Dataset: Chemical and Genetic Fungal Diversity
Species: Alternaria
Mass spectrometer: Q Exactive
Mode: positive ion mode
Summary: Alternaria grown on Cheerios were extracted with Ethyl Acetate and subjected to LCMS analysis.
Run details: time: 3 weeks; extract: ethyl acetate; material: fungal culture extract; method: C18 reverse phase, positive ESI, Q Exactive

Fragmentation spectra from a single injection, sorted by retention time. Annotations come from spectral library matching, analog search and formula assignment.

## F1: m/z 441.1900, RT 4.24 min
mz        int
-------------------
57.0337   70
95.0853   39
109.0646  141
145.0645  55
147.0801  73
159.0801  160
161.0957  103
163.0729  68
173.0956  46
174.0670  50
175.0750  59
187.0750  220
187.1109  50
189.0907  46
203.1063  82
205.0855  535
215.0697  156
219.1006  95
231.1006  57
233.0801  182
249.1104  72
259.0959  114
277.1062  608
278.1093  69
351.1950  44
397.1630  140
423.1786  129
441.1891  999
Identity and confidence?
The ion is C25H29O7+. Estimated probability 0.93.
Peaks: 57.0337 = C3H5O+ | 95.0853 = C7H11+ | 109.0646 = C7H9O+ | 145.0645 = C10H9O+ | 147.0801 = C10H11O+ | 159.0801 = C11H11O+ | 161.0957 = C11H13O+ | 173.0956 = C12H13O+ | 175.0750 = C11H11O2+ | 187.0750 = C12H11O2+ | 187.1109 = C13H15O+ | 189.0907 = C12H13O2+ | 203.1063 = C13H15O2+ | 205.0855 = C12H13O3+ | 215.0697 = C13H11O3+ | 219.1006 = C13H15O3+ | 231.1006 = C14H15O3+ | 233.0801 = C13H13O4+ | 259.0959 = C15H15O4+ | 277.1062 = C15H17O5+ | 351.1950 = C23H27O3+ loss of C2H2O4 | 397.1630 = C23H25O6+ loss of C2H4O | 423.1786 = C25H27O6+ loss of H2O | 441.1891 = precursor

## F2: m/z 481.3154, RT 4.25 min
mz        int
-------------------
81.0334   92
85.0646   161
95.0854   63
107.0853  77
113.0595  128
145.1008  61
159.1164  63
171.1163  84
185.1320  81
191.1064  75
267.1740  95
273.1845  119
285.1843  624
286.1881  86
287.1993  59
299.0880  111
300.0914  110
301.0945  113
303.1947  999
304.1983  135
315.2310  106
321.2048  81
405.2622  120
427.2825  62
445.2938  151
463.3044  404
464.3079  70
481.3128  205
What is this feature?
Likely formula C27H44O7 ([M+H]+, ion C27H45O7+). Class: Steroids and steroid derivatives. Estimated probability 0.91.
Peaks: 81.0334 = C5H5O+ | 85.0646 = C5H9O+ | 95.0854 = C7H11+ | 107.0853 = C8H11+ | 113.0595 = C6H9O2+ | 145.1008 = C11H13+ | 159.1164 = C12H15+ | 171.1163 = C13H15+ | 185.1320 = C14H17+ | 191.1064 = C12H15O2+ | 273.1845 = C18H25O2+ | 287.1993 = C19H27O2+ | 303.1947 = C19H27O3+ | 315.2310 = C21H31O2+ | 321.2048 = C19H29O4+ | 405.2622 = C24H37O5+ loss of C3H8O2 | 427.2825 = C27H39O4+ loss of 3 H2O | 445.2938 = C27H41O5+ loss of 2 H2O | 463.3044 = C27H43O6+ loss of H2O | 481.3128 = precursor

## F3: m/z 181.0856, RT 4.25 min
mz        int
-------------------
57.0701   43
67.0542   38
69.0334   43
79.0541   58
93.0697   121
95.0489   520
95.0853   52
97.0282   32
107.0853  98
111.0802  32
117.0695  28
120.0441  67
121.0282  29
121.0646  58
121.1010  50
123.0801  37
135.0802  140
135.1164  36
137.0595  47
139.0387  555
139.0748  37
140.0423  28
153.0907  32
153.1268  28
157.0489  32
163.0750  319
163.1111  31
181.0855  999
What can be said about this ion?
The ion is C10H13O3+. Estimated probability 1.00.
Peaks: 57.0701 = C4H9+ | 67.0542 = C5H7+ | 69.0334 = C4H5O+ | 79.0541 = C6H7+ | 93.0697 = C7H9+ loss of C3H4O3 | 95.0489 = C6H7O+ loss of C4H6O2 | 95.0853 = C7H11+ loss of C3H2O3 | 97.0282 = C5H5O2+ loss of C5H8O | 107.0853 = C8H11+ loss of C2H2O3 | 111.0802 = C7H11O+ loss of C3H2O2 | 117.0695 = C9H9+ loss of CH2O2 + H2O | 121.0282 = C7H5O2+ loss of C3H8O | 121.0646 = C8H9O+ loss of C2H4O2 | 123.0801 = C8H11O+ loss of C2H2O2 | 135.0802 = C9H11O+ loss of CH2O2 | 137.0595 = C8H9O2+ loss of C2H4O | 139.0387 = C7H7O3+ loss of C3H6 | 139.0748 = C8H11O2+ loss of C2H2O | 153.0907 = C9H13O2+ loss of CO | 163.0750 = C10H11O2+ loss of H2O | 181.0855 = precursor

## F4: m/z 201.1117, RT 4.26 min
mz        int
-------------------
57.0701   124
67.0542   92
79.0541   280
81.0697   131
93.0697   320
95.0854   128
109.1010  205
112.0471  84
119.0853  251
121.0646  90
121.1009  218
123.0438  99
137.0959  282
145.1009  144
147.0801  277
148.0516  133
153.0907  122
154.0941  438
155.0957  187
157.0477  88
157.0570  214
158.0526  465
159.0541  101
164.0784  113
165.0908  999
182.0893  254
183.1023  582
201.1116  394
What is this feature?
Likely formula C10H16O4 ([M+H]+, ion C10H17O4+). Estimated probability 0.93.
Peaks: 57.0701 = C4H9+ | 67.0542 = C5H7+ | 79.0541 = C6H7+ | 81.0697 = C6H9+ | 93.0697 = C7H9+ | 95.0854 = C7H11+ | 109.1010 = C8H13+ loss of C2H4O4 | 119.0853 = C9H11+ loss of CH6O4 | 121.0646 = C8H9O+ loss of C2H8O3 | 123.0438 = C7H7O2+ loss of C3H10O2 | 137.0959 = C9H13O+ loss of CH2O2 + H2O | 147.0801 = C10H11O+ loss of 3 H2O | 153.0907 = C9H13O2+ loss of CH4O2 | 165.0908 = C10H13O2+ loss of 2 H2O | 201.1116 = precursor

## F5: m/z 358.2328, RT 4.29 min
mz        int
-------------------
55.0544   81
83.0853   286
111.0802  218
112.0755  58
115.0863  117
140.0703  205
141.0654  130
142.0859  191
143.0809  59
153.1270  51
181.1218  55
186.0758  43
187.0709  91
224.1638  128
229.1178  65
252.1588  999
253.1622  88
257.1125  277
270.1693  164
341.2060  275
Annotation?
Likely formula C17H28N2O5 ([M+NH4]+, ion C17H32N3O5+). Estimated probability 0.81.
Peaks: 55.0544 = C4H7+ | 83.0853 = C6H11+ | 111.0802 = C7H11O+ | 112.0755 = C6H10NO+ | 115.0863 = C5H11N2O+ | 140.0703 = C7H10NO2+ | 141.0654 = C6H9N2O2+ | 142.0859 = C7H12NO2+ | 143.0809 = C6H11N2O2+ | 153.1270 = C10H17O+ | 181.1218 = C11H17O2+ | 186.0758 = C8H12NO4+ | 187.0709 = C7H11N2O4+ | 224.1638 = C13H22NO2+ | 229.1178 = C10H17N2O4+ | 252.1588 = C14H22NO3+ | 257.1125 = C11H17N2O5+ | 270.1693 = C14H24NO4+ loss of C3H8N2O | 341.2060 = C17H29N2O5+ loss of NH3

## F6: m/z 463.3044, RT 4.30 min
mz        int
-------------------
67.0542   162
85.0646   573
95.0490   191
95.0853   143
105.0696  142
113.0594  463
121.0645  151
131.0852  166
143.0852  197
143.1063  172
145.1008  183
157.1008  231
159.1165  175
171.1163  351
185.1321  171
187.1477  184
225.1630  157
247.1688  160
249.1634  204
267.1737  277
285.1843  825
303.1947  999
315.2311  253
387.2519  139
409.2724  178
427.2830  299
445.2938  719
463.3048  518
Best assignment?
The ion is C27H43O6+. Class: Steroids and steroid derivatives. Estimated probability 1.00.
Peaks: 67.0542 = C5H7+ | 85.0646 = C5H9O+ | 95.0490 = C6H7O+ | 95.0853 = C7H11+ | 105.0696 = C8H9+ | 113.0594 = C6H9O2+ | 121.0645 = C8H9O+ | 131.0852 = C10H11+ | 143.0852 = C11H11+ | 143.1063 = C8H15O2+ | 145.1008 = C11H13+ | 157.1008 = C12H13+ | 159.1165 = C12H15+ | 171.1163 = C13H15+ | 185.1321 = C14H17+ | 187.1477 = C14H19+ | 225.1630 = C17H21+ | 247.1688 = C16H23O2+ | 249.1634 = C19H21+ | 285.1843 = C19H25O2+ | 303.1947 = C19H27O3+ | 315.2311 = C21H31O2+ | 387.2519 = C24H35O4+ loss of C3H8O2 | 409.2724 = C27H37O3+ loss of 3 H2O | 427.2830 = C27H39O4+ loss of 2 H2O | 445.2938 = C27H41O5+ loss of H2O | 463.3048 = precursor

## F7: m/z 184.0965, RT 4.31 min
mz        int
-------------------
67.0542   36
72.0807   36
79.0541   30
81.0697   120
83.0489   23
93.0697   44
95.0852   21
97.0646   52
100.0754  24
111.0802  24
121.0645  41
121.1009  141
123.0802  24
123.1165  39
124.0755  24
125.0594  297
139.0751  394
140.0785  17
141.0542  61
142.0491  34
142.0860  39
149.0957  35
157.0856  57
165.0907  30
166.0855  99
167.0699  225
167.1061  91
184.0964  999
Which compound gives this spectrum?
Likely formula C9H13NO3 ([M+H]+, ion C9H14NO3+). Estimated probability 0.93.
Peaks: 67.0542 = C5H7+ | 72.0807 = C4H10N+ | 79.0541 = C6H7+ | 81.0697 = C6H9+ | 83.0489 = C5H7O+ | 93.0697 = C7H9+ loss of C2H5NO3 | 95.0852 = C7H11+ loss of C2H3NO3 | 97.0646 = C6H9O+ loss of C3H5NO2 | 100.0754 = C5H10NO+ loss of C4H4O2 | 111.0802 = C7H11O+ loss of C2H3NO2 | 121.0645 = C8H9O+ loss of CH5NO2 | 123.0802 = C8H11O+ loss of CH3NO2 | 124.0755 = C7H10NO+ loss of C2H4O2 | 125.0594 = C7H9O2+ loss of C2H5NO | 139.0751 = C8H11O2+ loss of CH3NO | 141.0542 = C7H9O3+ loss of C2H5N | 142.0491 = C6H8NO3+ loss of C3H6 | 142.0860 = C7H12NO2+ loss of C2H2O | 157.0856 = C8H13O3+ loss of HCN | 166.0855 = C9H12NO2+ loss of H2O | 167.0699 = C9H11O3+ loss of NH3 | 184.0964 = precursor
Chance of each structure for C9H13NO3 [M+H]+: 0.20 3-Aipta, CC(=O)C1=C(O)C(C(C)C)NC1=O | 0.80 none of these

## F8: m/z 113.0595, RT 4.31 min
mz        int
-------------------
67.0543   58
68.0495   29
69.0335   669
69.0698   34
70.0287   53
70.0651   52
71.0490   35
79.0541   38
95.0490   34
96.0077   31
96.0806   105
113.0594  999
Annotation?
The ion is C6H9O2+. Estimated probability 1.00.
Peaks: 67.0543 = C5H7+ loss of CH2O2 | 69.0335 = C4H5O+ loss of C2H4O | 69.0698 = C5H9+ loss of CO2 | 71.0490 = C4H7O+ loss of C2H2O | 95.0490 = C6H7O+ loss of H2O | 113.0594 = precursor
Chance of each structure for C6H10O3 [M+H-H2O]+: 0.39 (Hydroxyethyl)methacrylate, C=C(C)C(=O)OCCO | 0.61 none of these

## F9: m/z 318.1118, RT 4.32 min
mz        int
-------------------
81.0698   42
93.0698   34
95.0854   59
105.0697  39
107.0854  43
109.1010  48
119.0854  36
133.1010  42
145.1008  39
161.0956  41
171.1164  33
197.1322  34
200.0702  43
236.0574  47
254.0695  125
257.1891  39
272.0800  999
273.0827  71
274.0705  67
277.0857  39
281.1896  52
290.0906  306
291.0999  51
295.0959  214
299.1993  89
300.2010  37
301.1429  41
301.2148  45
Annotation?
No confident match or formula.

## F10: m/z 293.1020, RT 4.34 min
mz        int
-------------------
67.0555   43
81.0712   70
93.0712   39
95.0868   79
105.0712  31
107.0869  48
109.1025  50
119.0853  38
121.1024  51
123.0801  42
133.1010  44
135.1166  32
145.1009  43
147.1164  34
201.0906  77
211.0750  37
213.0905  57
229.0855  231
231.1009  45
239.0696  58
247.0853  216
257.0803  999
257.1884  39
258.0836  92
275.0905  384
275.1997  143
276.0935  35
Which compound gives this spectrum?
Formula C15H16O6, ion [M+H]+. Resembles Altenuene (COc1cc(O)c2c(c1)C1=CC(O)C(O)CC1(C)OC2=O) but not peak for peak; possibly an isomer. Compound class: Organoheterocyclic compounds / Benzopyrans.
Peaks: 201.0906 = C13H13O2+ loss of C2H4O4 | 211.0750 = C14H11O2+ loss of CH6O4 | 213.0905 = C14H13O2+ loss of CH4O4 | 229.0855 = C14H13O3+ loss of CH2O2 + H2O | 231.1009 = C14H15O3+ loss of CH2O3 | 239.0696 = C15H11O3+ loss of 3 H2O | 257.0803 = C15H13O4+ loss of 2 H2O | 275.0905 = C15H15O5+ loss of H2O

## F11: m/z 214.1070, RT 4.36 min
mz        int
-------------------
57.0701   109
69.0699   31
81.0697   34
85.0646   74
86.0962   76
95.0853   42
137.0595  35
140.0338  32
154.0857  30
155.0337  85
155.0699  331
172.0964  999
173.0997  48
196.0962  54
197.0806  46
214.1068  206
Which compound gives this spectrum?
The ion is C10H16NO4+. Estimated probability 1.00.
Peaks: 57.0701 = C4H9+ | 85.0646 = C5H9O+ | 86.0962 = C5H12N+ | 95.0853 = C7H11+ | 155.0337 = C7H7O4+ loss of C3H9N | 155.0699 = C8H11O3+ loss of C2H5NO | 172.0964 = C8H14NO3+ loss of C2H2O | 196.0962 = C10H14NO3+ loss of H2O | 197.0806 = C10H13O4+ loss of NH3 | 214.1068 = precursor

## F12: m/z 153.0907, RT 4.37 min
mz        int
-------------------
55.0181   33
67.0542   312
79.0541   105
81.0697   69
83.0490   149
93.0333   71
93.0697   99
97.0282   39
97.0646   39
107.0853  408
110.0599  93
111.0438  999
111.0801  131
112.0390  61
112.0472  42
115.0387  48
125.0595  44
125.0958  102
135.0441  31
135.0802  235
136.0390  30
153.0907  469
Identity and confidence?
The ion is C9H13O2+. Possibly formed in the source. Estimated probability 1.00.
Peaks: 67.0542 = C5H7+ loss of C4H6O2 | 79.0541 = C6H7+ loss of C3H6O2 | 81.0697 = C6H9+ loss of C3H4O2 | 83.0490 = C5H7O+ loss of C4H6O | 93.0333 = C6H5O+ loss of C3H8O | 93.0697 = C7H9+ loss of C2H4O2 | 107.0853 = C8H11+ loss of CH2O2 | 111.0438 = C6H7O2+ loss of C3H6 | 111.0801 = C7H11O+ loss of C2H2O | 125.0595 = C7H9O2+ loss of C2H4 | 125.0958 = C8H13O+ loss of CO | 135.0802 = C9H11O+ loss of H2O | 153.0907 = precursor

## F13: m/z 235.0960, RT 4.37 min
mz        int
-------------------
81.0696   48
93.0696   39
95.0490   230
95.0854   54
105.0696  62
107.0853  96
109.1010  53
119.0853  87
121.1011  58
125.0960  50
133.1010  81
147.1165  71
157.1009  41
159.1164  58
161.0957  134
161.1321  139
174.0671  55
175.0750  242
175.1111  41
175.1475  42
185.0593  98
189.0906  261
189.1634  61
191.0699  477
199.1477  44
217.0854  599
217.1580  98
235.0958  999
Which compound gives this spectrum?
The ion is C13H15O4+. Estimated probability 1.00.
Peaks: 81.0696 = C6H9+ | 93.0696 = C7H9+ | 95.0490 = C6H7O+ | 95.0854 = C7H11+ | 105.0696 = C8H9+ | 107.0853 = C8H11+ | 119.0853 = C9H11+ | 133.1010 = C10H13+ | 147.1165 = C11H15+ loss of C2O4 | 157.1009 = C12H13+ loss of CH2O4 | 161.0957 = C11H13O+ loss of C2H2O3 | 175.0750 = C11H11O2+ loss of C2H4O2 | 185.0593 = C12H9O2+ loss of CH6O2 | 189.0906 = C12H13O2+ loss of CH2O2 | 191.0699 = C11H11O3+ loss of C2H4O | 217.0854 = C13H13O3+ loss of H2O | 235.0958 = precursor

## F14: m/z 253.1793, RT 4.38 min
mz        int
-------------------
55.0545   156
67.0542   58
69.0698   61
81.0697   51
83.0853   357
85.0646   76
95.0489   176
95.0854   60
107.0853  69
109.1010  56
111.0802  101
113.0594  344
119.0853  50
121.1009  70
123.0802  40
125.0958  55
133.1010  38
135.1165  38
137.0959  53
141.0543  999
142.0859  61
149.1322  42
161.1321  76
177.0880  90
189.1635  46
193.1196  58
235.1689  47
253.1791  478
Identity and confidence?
The ion is C15H25O3+. Estimated probability 1.00.
Peaks: 55.0545 = C4H7+ | 67.0542 = C5H7+ | 69.0698 = C5H9+ | 81.0697 = C6H9+ | 83.0853 = C6H11+ | 85.0646 = C5H9O+ | 95.0489 = C6H7O+ | 95.0854 = C7H11+ | 107.0853 = C8H11+ | 109.1010 = C8H13+ | 111.0802 = C7H11O+ | 113.0594 = C6H9O2+ | 119.0853 = C9H11+ | 123.0802 = C8H11O+ | 125.0958 = C8H13O+ | 137.0959 = C9H13O+ | 141.0543 = C7H9O3+ | 149.1322 = C11H17+ | 161.1321 = C12H17+ loss of C3H8O3 | 189.1635 = C14H21+ loss of CH2O2 + H2O | 235.1689 = C15H23O2+ loss of H2O | 253.1791 = precursor

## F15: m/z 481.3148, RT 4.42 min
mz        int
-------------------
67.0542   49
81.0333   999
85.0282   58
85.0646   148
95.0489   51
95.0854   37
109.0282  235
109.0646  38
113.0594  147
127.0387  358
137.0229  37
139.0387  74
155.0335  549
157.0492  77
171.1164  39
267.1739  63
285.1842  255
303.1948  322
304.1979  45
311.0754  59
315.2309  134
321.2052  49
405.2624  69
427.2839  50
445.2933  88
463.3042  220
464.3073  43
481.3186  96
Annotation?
The ion is C27H45O7+. Estimated probability 0.99.
Peaks: 67.0542 = C5H7+ | 81.0333 = C5H5O+ | 85.0282 = C4H5O2+ | 85.0646 = C5H9O+ | 95.0489 = C6H7O+ | 109.0282 = C6H5O2+ | 113.0594 = C6H9O2+ | 127.0387 = C6H7O3+ | 139.0387 = C7H7O3+ | 155.0335 = C7H7O4+ | 157.0492 = C7H9O4+ | 303.1948 = C19H27O3+ | 315.2309 = C21H31O2+ | 321.2052 = C19H29O4+ | 405.2624 = C24H37O5+ loss of C3H8O2 | 427.2839 = C27H39O4+ loss of 3 H2O | 445.2933 = C27H41O5+ loss of 2 H2O | 463.3042 = C27H43O6+ loss of H2O | 481.3186 = precursor

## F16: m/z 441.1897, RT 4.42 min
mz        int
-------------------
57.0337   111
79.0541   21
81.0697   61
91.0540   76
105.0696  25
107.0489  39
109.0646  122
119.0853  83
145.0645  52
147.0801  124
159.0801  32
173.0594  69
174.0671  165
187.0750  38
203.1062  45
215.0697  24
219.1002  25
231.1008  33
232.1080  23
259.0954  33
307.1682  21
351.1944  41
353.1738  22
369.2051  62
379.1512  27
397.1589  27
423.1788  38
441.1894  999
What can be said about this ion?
The ion is C25H29O7+. Estimated probability 0.98.
Peaks: 57.0337 = C3H5O+ | 79.0541 = C6H7+ | 81.0697 = C6H9+ | 91.0540 = C7H7+ | 105.0696 = C8H9+ | 107.0489 = C7H7O+ | 109.0646 = C7H9O+ | 119.0853 = C9H11+ | 145.0645 = C10H9O+ | 147.0801 = C10H11O+ | 159.0801 = C11H11O+ | 173.0594 = C11H9O2+ | 174.0671 = C11H10O2+• | 187.0750 = C12H11O2+ | 203.1062 = C13H15O2+ | 215.0697 = C13H11O3+ | 219.1002 = C13H15O3+ | 231.1008 = C14H15O3+ | 232.1080 = C14H16O3+• | 259.0954 = C15H15O4+ | 307.1682 = C21H23O2+ | 351.1944 = C23H27O3+ loss of C2H2O4 | 353.1738 = C22H25O4+ loss of C3H4O3 | 369.2051 = C23H29O4+ loss of C2O3 | 423.1788 = C25H27O6+ loss of H2O | 441.1894 = precursor

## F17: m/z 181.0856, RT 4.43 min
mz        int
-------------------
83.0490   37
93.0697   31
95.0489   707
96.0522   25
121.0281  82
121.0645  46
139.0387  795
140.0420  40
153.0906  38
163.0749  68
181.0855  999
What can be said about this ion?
The ion is C10H13O3+. Class: Benzene and substituted derivatives. Estimated probability 1.00.
Peaks: 83.0490 = C5H7O+ loss of C5H6O2 | 95.0489 = C6H7O+ loss of C4H6O2 | 121.0281 = C7H5O2+ loss of C3H8O | 121.0645 = C8H9O+ loss of C2H4O2 | 139.0387 = C7H7O3+ loss of C3H6 | 153.0906 = C9H13O2+ loss of CO | 163.0749 = C10H11O2+ loss of H2O | 181.0855 = precursor

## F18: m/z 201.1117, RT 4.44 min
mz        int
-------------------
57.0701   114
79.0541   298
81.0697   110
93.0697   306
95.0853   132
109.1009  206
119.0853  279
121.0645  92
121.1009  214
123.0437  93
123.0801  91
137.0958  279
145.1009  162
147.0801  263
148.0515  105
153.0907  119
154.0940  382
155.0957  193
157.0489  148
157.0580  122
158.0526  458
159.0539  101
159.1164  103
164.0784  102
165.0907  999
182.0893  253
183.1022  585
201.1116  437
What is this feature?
Likely formula C10H16O4 ([M+H]+, ion C10H17O4+). Estimated probability 0.94.
Peaks: 57.0701 = C4H9+ | 79.0541 = C6H7+ | 81.0697 = C6H9+ | 93.0697 = C7H9+ | 95.0853 = C7H11+ | 109.1009 = C8H13+ loss of C2H4O4 | 119.0853 = C9H11+ loss of CH6O4 | 121.0645 = C8H9O+ loss of C2H8O3 | 123.0437 = C7H7O2+ loss of C3H10O2 | 123.0801 = C8H11O+ loss of C2H6O3 | 137.0958 = C9H13O+ loss of CH2O2 + H2O | 147.0801 = C10H11O+ loss of 3 H2O | 153.0907 = C9H13O2+ loss of CH4O2 | 157.0489 = C7H9O4+ loss of C3H8 | 165.0907 = C10H13O2+ loss of 2 H2O | 201.1116 = precursor

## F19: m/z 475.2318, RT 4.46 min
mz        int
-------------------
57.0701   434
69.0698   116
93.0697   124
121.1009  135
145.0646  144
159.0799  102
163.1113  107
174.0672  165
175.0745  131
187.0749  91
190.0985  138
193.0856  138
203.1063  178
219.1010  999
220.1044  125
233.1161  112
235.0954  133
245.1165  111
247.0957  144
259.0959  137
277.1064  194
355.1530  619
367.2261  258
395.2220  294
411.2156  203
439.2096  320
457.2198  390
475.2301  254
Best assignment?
Ion formula probably C26H35O8+. Estimated probability 0.65.
Peaks: 57.0701 = C4H9+ | 69.0698 = C5H9+ | 93.0697 = C7H9+ | 145.0646 = C10H9O+ | 159.0799 = C11H11O+ | 163.1113 = C11H15O+ | 174.0672 = C11H10O2+• | 175.0745 = C11H11O2+ | 187.0749 = C12H11O2+ | 190.0985 = C12H14O2+• | 193.0856 = C11H13O3+ | 203.1063 = C13H15O2+ | 219.1010 = C13H15O3+ | 233.1161 = C14H17O3+ | 235.0954 = C13H15O4+ | 245.1165 = C15H17O3+ | 247.0957 = C14H15O4+ | 259.0959 = C15H15O4+ | 277.1064 = C15H17O5+ | 355.1530 = C21H23O5+ | 367.2261 = C24H31O3+ | 395.2220 = C25H31O4+ loss of CH4O4 | 411.2156 = C25H31O5+ loss of CH2O2 + H2O | 439.2096 = C26H31O6+ loss of 2 H2O | 457.2198 = C26H33O7+ loss of H2O | 475.2301 = precursor

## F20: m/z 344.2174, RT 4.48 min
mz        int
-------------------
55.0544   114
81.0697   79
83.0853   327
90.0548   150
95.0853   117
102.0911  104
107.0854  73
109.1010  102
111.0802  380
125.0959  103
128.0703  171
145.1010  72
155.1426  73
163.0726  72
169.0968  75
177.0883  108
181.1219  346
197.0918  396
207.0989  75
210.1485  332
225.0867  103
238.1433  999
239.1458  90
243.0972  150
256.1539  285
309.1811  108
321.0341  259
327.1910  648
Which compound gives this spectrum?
Likely formula C16H26N2O5 ([M+NH4]+, ion C16H30N3O5+). Estimated probability 0.85.
Peaks: 55.0544 = C4H7+ | 81.0697 = C6H9+ | 83.0853 = C6H11+ | 90.0548 = C3H8NO2+ | 95.0853 = C7H11+ | 102.0911 = C5H12NO+ | 107.0854 = C8H11+ | 109.1010 = C8H13+ | 111.0802 = C7H11O+ | 125.0959 = C8H13O+ | 128.0703 = C6H10NO2+ | 145.1010 = C11H13+ | 155.1426 = C10H19O+ | 169.0968 = C8H13N2O2+ | 181.1219 = C11H17O2+ | 197.0918 = C9H13N2O3+ | 210.1485 = C12H20NO2+ | 238.1433 = C13H20NO3+ | 243.0972 = C10H15N2O5+ | 256.1539 = C13H22NO4+ loss of C3H8N2O | 309.1811 = C16H25N2O4+ loss of H2O + NH3 | 327.1910 = C16H27N2O5+ loss of NH3

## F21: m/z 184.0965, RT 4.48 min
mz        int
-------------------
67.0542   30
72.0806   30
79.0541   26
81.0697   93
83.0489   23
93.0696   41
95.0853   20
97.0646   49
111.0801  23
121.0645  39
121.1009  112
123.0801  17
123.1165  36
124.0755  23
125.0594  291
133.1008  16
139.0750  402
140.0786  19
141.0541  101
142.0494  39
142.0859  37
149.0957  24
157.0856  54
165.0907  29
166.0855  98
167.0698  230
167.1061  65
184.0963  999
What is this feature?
Likely formula C9H13NO3 ([M+H]+, ion C9H14NO3+). Estimated probability 0.93.
Peaks: 67.0542 = C5H7+ | 72.0806 = C4H10N+ | 79.0541 = C6H7+ | 81.0697 = C6H9+ | 83.0489 = C5H7O+ | 93.0696 = C7H9+ loss of C2H5NO3 | 95.0853 = C7H11+ loss of C2H3NO3 | 97.0646 = C6H9O+ loss of C3H5NO2 | 111.0801 = C7H11O+ loss of C2H3NO2 | 121.0645 = C8H9O+ loss of CH5NO2 | 123.0801 = C8H11O+ loss of CH3NO2 | 124.0755 = C7H10NO+ loss of C2H4O2 | 125.0594 = C7H9O2+ loss of C2H5NO | 139.0750 = C8H11O2+ loss of CH3NO | 141.0541 = C7H9O3+ loss of C2H5N | 142.0494 = C6H8NO3+ loss of C3H6 | 142.0859 = C7H12NO2+ loss of C2H2O | 157.0856 = C8H13O3+ loss of HCN | 166.0855 = C9H12NO2+ loss of H2O | 167.0698 = C9H11O3+ loss of NH3 | 184.0963 = precursor
Chance of each structure for C9H13NO3 [M+H]+: 0.20 3-Aipta, CC(=O)C1=C(O)C(C(C)C)NC1=O | 0.80 none of these

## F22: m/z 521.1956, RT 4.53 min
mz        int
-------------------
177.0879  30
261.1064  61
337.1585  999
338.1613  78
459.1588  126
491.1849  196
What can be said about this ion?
Not annotated.
